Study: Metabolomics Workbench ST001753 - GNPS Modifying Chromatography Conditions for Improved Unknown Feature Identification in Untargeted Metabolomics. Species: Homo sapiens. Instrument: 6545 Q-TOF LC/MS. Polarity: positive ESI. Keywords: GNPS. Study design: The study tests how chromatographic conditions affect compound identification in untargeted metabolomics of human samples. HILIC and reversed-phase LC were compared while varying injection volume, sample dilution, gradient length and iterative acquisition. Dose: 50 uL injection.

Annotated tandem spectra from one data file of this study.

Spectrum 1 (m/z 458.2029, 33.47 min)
151.0756 999 C9H11O2+
247.1323 560 C15H19O3+
265.1435 291 C15H21O4+
141.0183 51 C6H5O4+
229.1207 39
266.1460 34
159.0280 34
248.1329 31
84.0823 27
70.0658 26
55.0549 26
120.0804 26
130.0840 25
121.0488 24
175.0753 23
127.0743 23
152.0789 22
458.2012 22 C21H32NO10+ precursor
ID: Likely formula C21H28O10 ([M+NH4]+, ion C21H32NO10+). Likely class: Organooxygen compounds. (p = 0.98).
Possible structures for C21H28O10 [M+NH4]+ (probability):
  gamma-CEHC glucuronide, Cc1c(OC2OC(C(=O)O)C(O)C(O)C2O)cc2c(c1C)OC(C)(CCC(=O)O)CC2 0.45
  something else 0.55

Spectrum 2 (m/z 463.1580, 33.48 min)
463.1574 999 C21H28NaO10+ precursor
287.1247 774 C15H20NaO4+
288.1304 109
199.0218 38 C6H8NaO6+
432.2579 36
362.0837 34
149.0954 32 C10H13O+
120.0790 30
384.0819 27
234.9337 26
132.1025 26
401.1416 25
419.2941 25
44.0495 25
215.1936 25
333.2371 24
374.0682 22
147.1071 20
358.6831 19
345.1224 19
307.0687 19
175.1194 19
ID: Likely formula C21H28O10 ([M+Na]+, ion C21H28NaO10+). Another ion of the same compound would help confirm this. (p = 0.93)

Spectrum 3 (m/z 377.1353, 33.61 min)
317.1129 999 C16H17N2O5+ (loss of C2H4O2)
206.1044 452 C11H14N2O2+•
299.1022 447 C16H15N2O4+ (loss of C2H6O3)
341.1132 416 C18H17N2O5+ (loss of 2 H2O)
205.0970 363 C11H13N2O2+
359.1233 254 C18H19N2O6+ (loss of H2O)
217.0964 230 C12H13N2O2+
259.1072 202 C14H15N2O3+
377.1331 152 C18H21N2O7+ precursor
207.1121 122 C11H15N2O2+
164.0694 82
318.1163 72
275.1024 64 C14H15N2O4+
271.1080 63 C15H15N2O3+
315.1397 58
191.0808 58 C10H11N2O2+
199.0869 56 C12H11N2O+
136.0763 53 C8H10NO+
256.0988 50
295.1064 49 C17H15N2O3+ (loss of CH6O4)
190.0872 48
188.0703 48 C11H10NO2+
ID: Best ion formula, uncertain: C18H21N2O7+. (p = 0.69)

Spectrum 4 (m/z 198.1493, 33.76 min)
69.0700 999 C5H9+
93.0706 267 C7H9+
107.0845 229 C8H11+ (loss of C3H9NO2)
79.0550 205 C6H7+
67.0548 184 C5H7+
135.1152 183
43.0544 180 C3H7+
57.0703 174 C4H9+
55.0547 171 C4H7+
97.0648 168 C6H9O+
81.0698 162 C6H9+
71.0861 158 C5H11+
152.1431 145 C10H18N+ (loss of CH2O2)
95.0854 130 C7H11+
55.0182 128 C3H3O+
41.0387 122 C3H5+
71.0485 86 C4H7O+
83.0851 84 C6H11+
44.0139 74 CH2NO+
72.0821 70
96.0813 69 C6H10N+
83.0491 66 C5H7O+
ID: Composition C11H20NO2+; not identified further. (p = 0.99).
Possible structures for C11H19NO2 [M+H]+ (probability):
  azacyclododecane-2,12-dione, O=C1CCCCCCCCCC(=O)N1 0.13
  something else 0.87

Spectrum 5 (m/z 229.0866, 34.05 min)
183.0806 999 C13H11O+ (loss of CH2O2)
43.0186 259 C2H3O+
168.0572 214 C12H8O+•
144.0562 102 C10H8O+•
159.0798 100 C11H11O+ (loss of C3H2O2)
201.0911 74 C13H13O2+ (loss of CO)
229.0879 61 C14H13O3+ precursor
169.0611 54
151.0371 52
158.0723 48
105.0332 47 C7H5O+
55.0177 39
173.0958 37
153.0699 36
152.0605 36
109.1010 33
95.0485 33
147.1159 31
115.0529 26
107.0851 26
187.0843 23
140.0600 22
ID: Likely formula C14H12O3 ([M+H]+, ion C14H13O3+). Likely class: Naphthalenes. (p = 0.89).
Possible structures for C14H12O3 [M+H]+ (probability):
  2-(6-methoxynaphthalen-2-yl)prop-2-enoic acid, C=C(C(=O)O)c1ccc2cc(OC)ccc2c1 0.21
  something else 0.79

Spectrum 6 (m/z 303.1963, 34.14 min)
257.1892 999 C18H25O+ (loss of CH2O2)
239.1794 815 C18H23+ (loss of CH2O2 + H2O)
199.1473 684 C15H19+
117.0695 659 C9H9+
159.1164 508 C12H15+
285.1838 449 C19H25O2+ (loss of H2O)
81.0702 389 C6H9+
143.0849 245 C11H11+
197.1321 242 C15H17+
227.1418 239
107.0847 189 C8H11+
245.1537 166 C16H21O2+ (loss of C3H6O)
209.1323 140 C16H17+ (loss of C3H10O3)
229.1942 127 C17H25+ (loss of C2H2O3)
257.1216 120
211.1482 119 C16H19+ (loss of C3H8O3)
133.0993 117
119.0856 102 C9H11+
157.0997 101
91.0544 98 C7H7+
109.1003 90 C8H13+
97.0646 89
ID: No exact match. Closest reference: parthenolide, C=C1C(=O)OC2C1CCC(C)=CCCC1(C)OC21 ([M+H]+ 249.1485), shifted by +54.0470 (+C4H6). (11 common, 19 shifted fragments) That gives C19H26O3 ([M+H]+). The scaffold is a hypothesis.

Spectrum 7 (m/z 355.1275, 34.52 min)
323.0995 999 C16H16N2NaO4+ (loss of CH4O)
279.1094 559 C15H16N2NaO2+ (loss of C2H4O3)
309.0318 102
324.1033 82
337.0286 79
280.1119 66
311.0479 41
255.1148 30
233.0465 27
311.1142 21
355.1271 21 C17H20N2NaO5+ precursor
ID: Likely formula C17H20N2O5 ([M+Na]+, ion C17H20N2NaO5+). Another ion of the same compound would help confirm this. (p = 0.90)

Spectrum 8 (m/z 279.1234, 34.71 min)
215.1061 999 C14H15O2+ (loss of CH2O2 + H2O)
141.0545 864 C7H9O3+
243.1020 733 C15H15O3+ (loss of 2 H2O)
233.1171 671 C14H17O3+ (loss of CH2O2)
149.0601 554 C9H9O2+
261.1128 538 C15H17O4+ (loss of H2O)
165.0545 474 C9H9O3+
97.0648 402 C6H9O+
83.0490 339 C5H7O+
159.1169 303 C12H15+
187.1116 278 C13H15O+ (loss of C2H4O4)
205.1223 275 C13H17O2+ (loss of C2H2O3)
137.0600 252 C8H9O2+
193.0490 226 C10H9O4+ (loss of C5H10O)
201.0909 193 C13H13O2+ (loss of C2H6O3)
93.0695 172 C7H9+
173.0963 148 C12H13O+
81.0699 134 C6H9+
109.0651 134 C7H9O+
167.0703 132 C9H11O3+
219.1030 129
181.0502 123 C9H9O4+ (loss of C6H10O)
ID: Composition C15H19O5+; not identified further. (p = 1.00)

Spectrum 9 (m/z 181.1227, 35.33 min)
135.1165 999 C10H15+ (loss of CH2O2)
107.0852 753 C8H11+ (loss of C3H6O2)
93.0695 621 C7H9+ (loss of C4H8O2)
95.0853 418 C7H11+ (loss of C4H6O2)
121.1011 390 C9H13+ (loss of C2H4O2)
163.1113 382 C11H15O+ (loss of H2O)
145.1012 315 C11H13+ (loss of 2 H2O)
181.1213 310 C11H17O2+ precursor
121.0644 275 C8H9O+ (loss of C3H8O)
79.0537 220 C6H7+
123.0803 205 C8H11O+ (loss of C3H6O)
105.0696 172 C8H9+ (loss of C3H8O2)
69.0704 166 C5H9+
119.0852 160 C9H11+ (loss of C2H6O2)
81.0703 145 C6H9+
59.0494 145 C3H7O+
91.0551 122 C7H7+ (loss of C4H10O2)
43.0186 112 C2H3O+
125.0594 106 C7H9O2+ (loss of C4H8)
97.0658 103
139.0744 90 C8H11O2+ (loss of C3H6)
43.0544 75 C3H7+
ID: Dihydroactinidiolide, C11H16O2, [M+H]+, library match (level 2). SMILES CC1(C)CCCC2(C)OC(=O)C=C12

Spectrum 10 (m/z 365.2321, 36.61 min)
269.1895 999 C19H25O+ (loss of C2H8O4)
121.0646 703 C8H9O+
365.2306 322 C21H33O5+ precursor
185.1328 290 C14H17+
311.2003 251 C21H27O2+ (loss of 3 H2O)
97.0654 233 C6H9O+
161.1303 170
155.0856 153 C12H11+
61.0288 149 C2H5O2+
329.2097 146 C21H29O3+ (loss of 2 H2O)
173.1315 119 C13H17+
251.1791 112 C19H23+
79.0539 98 C6H7+
227.1410 96
109.0641 96 C7H9O+
159.1154 94
145.0990 93
267.1728 87
287.1974 85
241.1545 75
135.0795 74 C9H11O+
293.1887 72 C21H25O+ (loss of H8O4)
ID: Likely formula C21H32O5 ([M+H]+, ion C21H33O5+). Likely class: Steroids and steroid derivatives. (p = 0.93).
Possible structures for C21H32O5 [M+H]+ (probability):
  20alpha-Dihydrocortisol, CC12CCC(=O)C=C1CCC1C2C(O)CC2(C)C1CCC2(O)C(O)CO 0.46
  CC12C(=CC(=O)CC1O)CCC1C2CCC2(C)C1CCC2(O)C(O)CO 0.08
  something else 0.46

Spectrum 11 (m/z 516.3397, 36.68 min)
86.0964 999 C5H12N+
233.1478 395
171.1114 358
215.1384 349 C10H19N2O3+
498.3286 304 C24H44N5O6+ (loss of H2O)
346.2328 247 C16H32N3O5+
74.0605 208 C3H8NO+
284.1969 170 C14H26N3O3+
385.2446 169 C18H33N4O5+
143.1166 165
132.1019 152 C6H14NO2+
142.1230 150 C8H16NO+
328.2173 141
233.1124 107 C9H17N2O5+
341.2144 93
503.6972 90
340.2188 77 C12H30N5O6+
84.0771 75
225.1087 74 C7H17N2O6+
272.1647 73 C17H22NO2+
465.8200 65
75.0533 65
ID: Likely formula C24H45N5O7 ([M+H]+, ion C24H46N5O7+). Likely class: Carboxylic acids and derivatives. (p = 0.93)

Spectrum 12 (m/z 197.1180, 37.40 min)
133.1007 999 C10H13+ (loss of CH2O2 + H2O)
109.1013 764 C8H13+ (loss of C3H4O3)
151.1117 631 C10H15O+ (loss of CH2O2)
81.0700 495 C6H9+
79.0536 373 C6H7+
91.0523 320
137.0945 305
107.0831 277
93.0701 260 C7H9+
55.0540 253 C4H7+
69.0697 251 C5H9+
71.0494 226 C4H7O+
128.0640 210
110.9719 209
136.9668 208
94.9795 184
41.0385 183 C3H5+
105.0696 177 C8H9+ (loss of C3H8O3)
43.0193 175
134.1023 172
69.0316 166
188.9783 150
ID: Composition C11H17O3+; not identified further. (p = 1.00).
Possible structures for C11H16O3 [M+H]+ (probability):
  Loliolide, CC1(C)CC(O)CC2(C)OC(=O)C=C12 0.25
  1-oxacyclododec-9-ene-2,12-dione, O=C1CC=CCCCCCCC(=O)O1 0.04
  something else 0.71

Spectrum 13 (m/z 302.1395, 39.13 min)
201.0547 999 C12H9O3+
85.0285 243 C4H5O2+
302.1383 165 C17H20NO4+ precursor
173.0593 90 C11H9O2+
135.0435 79 C8H7O2+
171.0446 70 C11H7O2+
84.0815 70 C5H10N+
202.0569 60
143.0495 58 C10H7O+
60.0811 41 C3H10N+
197.0649 36
56.0491 32
159.0402 27
243.1609 26
115.0533 21
ID: Composition C17H20NO4+; not identified further. Likely class: Benzodioxoles. (p = 1.00)

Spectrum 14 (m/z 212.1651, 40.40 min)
69.0699 999 C5H9+
83.0859 720 C6H11+
81.0700 567 C6H9+
55.0546 547 C4H7+
93.0699 544 C7H9+
57.0703 524 C4H9+
107.0861 453 C8H11+
43.0546 319 C3H7+
67.0544 282 C5H7+
149.1320 274 C11H17+ (loss of CH5NO2)
97.0646 254 C6H9O+
55.0185 170 C3H3O+
111.0800 165 C7H11O+
79.0544 147 C6H7+
166.1585 139 C11H20N+ (loss of CH2O2)
71.0850 136 C5H11+
96.0819 136
86.0595 124 C4H8NO+
71.0496 123 C4H7O+
97.1004 117 C7H13+
85.0659 113
82.0715 99
ID: Composition C12H22NO2+; not identified further. (p = 1.00).
Possible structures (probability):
  12-amino-12-oxododecanoic acid, NC(=O)CCCCCCCCCCC(=O)O as [M+H-H2O]+ (in silico) 0.06
  azacyclotridecane-2,13-dione, O=C1CCCCCCCCCCC(=O)N1 as [M+H]+ 0.06
  something else 0.88

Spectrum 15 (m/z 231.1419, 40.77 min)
69.0699 999 C5H9+
61.0107 577 C2H5S+
97.0648 306 C6H9O+
135.1173 242 C10H15+ (loss of C2H8O2S)
93.0691 202 C7H9+
83.0851 201 C6H11+
57.0706 162 C4H9+
55.0545 158 C4H7+
67.0542 155 C5H7+
107.0849 128 C8H11+
41.0391 121 C3H5+
109.1018 117 C8H13+
101.0606 105
95.0857 103 C7H11+
81.0698 92 C6H9+
111.0808 89 C7H11O+
57.0333 89 C3H5O+
83.0485 86 C5H7O+
79.0539 72 C6H7+
43.0191 70
43.0540 69 C3H7+
156.8888 68
ID: Composition C12H23O2S+; not identified further. (p = 0.99)

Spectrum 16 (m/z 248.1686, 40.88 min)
69.0702 999 C5H9+
135.1160 561 C10H15+
97.0641 433 C6H9O+
153.1271 360 C10H17O+ (loss of C2H9NOS)
61.0103 237 C2H5S+
111.1154 226
83.0848 222 C6H11+
95.0848 163 C7H11+
79.0541 157 C6H7+
93.0681 157
143.0872 154
57.0331 151 C3H5O+
111.0799 140 C7H11O+
55.0549 118 C4H7+
109.1007 107 C8H13+
107.0843 100
81.0695 100 C6H9+
67.0535 90 C5H7+
41.0380 81 C3H5+
202.1213 67
173.8623 61
87.0290 60
ID: Composition C12H26NO2S+; not identified further. (p = 0.98)

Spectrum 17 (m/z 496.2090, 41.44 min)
496.2067 999 C26H30N3O7+ precursor
303.1332 940 C16H19N2O4+
478.1959 555 C26H28N3O6+ (loss of H2O)
450.2010 369 C25H28N3O5+ (loss of CH2O2)
285.1230 357 C16H17N2O3+
301.1180 289 C16H17N2O4+
468.2123 263 C25H30N3O6+ (loss of CO)
166.0865 97 C9H12NO2+
255.1119 84 C15H15N2O2+
243.1128 83 C14H15N2O2+
479.1997 81
377.1711 49 C19H25N2O6+
267.0894 40
194.0796 40
304.1375 39
284.1133 39 C13H18NO6+
302.1262 34
297.1208 33
390.1796 31
451.2072 30
226.0838 29
460.1855 29
ID: Likely formula C26H29N3O7 ([M+H]+, ion C26H30N3O7+). (p = 0.86)

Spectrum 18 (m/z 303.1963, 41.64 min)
123.0802 999 C8H11O+
145.1010 946 C11H13+
267.1739 938 C19H23O+ (loss of 2 H2O)
303.1955 750 C19H27O3+ precursor
121.0645 657 C8H9O+
285.1843 603 C19H25O2+ (loss of H2O)
97.0650 386 C6H9O+
105.0690 362 C8H9+
109.0656 267 C7H9O+
171.1156 263
163.1102 247
243.1133 221
239.1426 220 C17H19O+ (loss of C2H8O2)
249.1633 213 C19H21+ (loss of 3 H2O)
135.0766 211
175.1111 207 C12H15O+
95.0851 200 C7H11+
131.0849 188 C10H11+
83.0854 186
225.1650 185
241.1588 178 C17H21O+ (loss of C2H6O2)
209.1330 176 C16H17+ (loss of C3H10O3)
ID: Level 3: C19H26O3 | [M+H]+ | 4-Androsten-11beta-ol-3,17-dione or isomer | C1CC2=CC(=O)CCC2(C)C2C(O)CC3(C)C(=O)CCC3C12. Class: Lipids and lipid-like molecules > Steroids and steroid derivatives.

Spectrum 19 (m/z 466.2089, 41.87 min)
235.0976 999 C14H11N4+
207.0916 583 C14H11N2+
306.1717 192 C18H20N5+
321.1218 91
236.0997 87
352.1755 62 C19H22N5O2+
190.0638 59
180.0809 41 C13H10N+
208.0958 41
206.0824 40
448.1954 33
87.0431 23
ID: Likely formula C24H27N5O5 ([M+H]+, ion C24H28N5O5+). Likely class: Carboxylic acids and derivatives. (p = 0.96).
Possible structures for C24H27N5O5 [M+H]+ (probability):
  CC(C)C(C(=O)O)N(Cc1ccc(-c2ccccc2-c2nn[nH]n2)cc1)C(=O)CCCC(=O)O (in silico) 0.22
  something else 0.78

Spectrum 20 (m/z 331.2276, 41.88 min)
331.2260 999 C21H31O3+ precursor
271.2048 689 C19H27O+ (loss of C2H4O2)
313.2158 415 C21H29O2+ (loss of H2O)
253.1946 414 C19H25+ (loss of C2H6O3)
295.2068 235
161.0961 167 C11H13O+
175.1119 164 C12H15O+
283.2067 155
203.1107 134
277.1931 123
121.1017 112 C9H13+
230.1032 109
147.1173 104 C11H15+
149.1320 102 C11H17+
231.1126 100
135.1150 87
95.0859 85 C7H11+
187.1110 84 C13H15O+
109.1008 78 C8H13+
105.0698 76 C8H9+
239.1387 76
171.1150 75
ID: Composition C21H31O3+; not identified further. (p = 1.00).
Possible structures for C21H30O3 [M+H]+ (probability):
  CC(=O)OC1CCC2(C)C(CCC3C4=CCC(=O)C4(C)CCC32)C1 0.10
  CC(=O)OC1CCC2(C)C(CCC3C4=CC(=O)CC4(C)CCC32)C1 0.07
  CC(=O)OC1CCC2(C)C(CCC3C4CCC(=O)C(C)=C4CC32)C1 0.05
  CC(=O)OC1CCC2(C)C3=CC(=O)C4(C)CCCC4C3CCC2C1 0.04
  something else 0.74
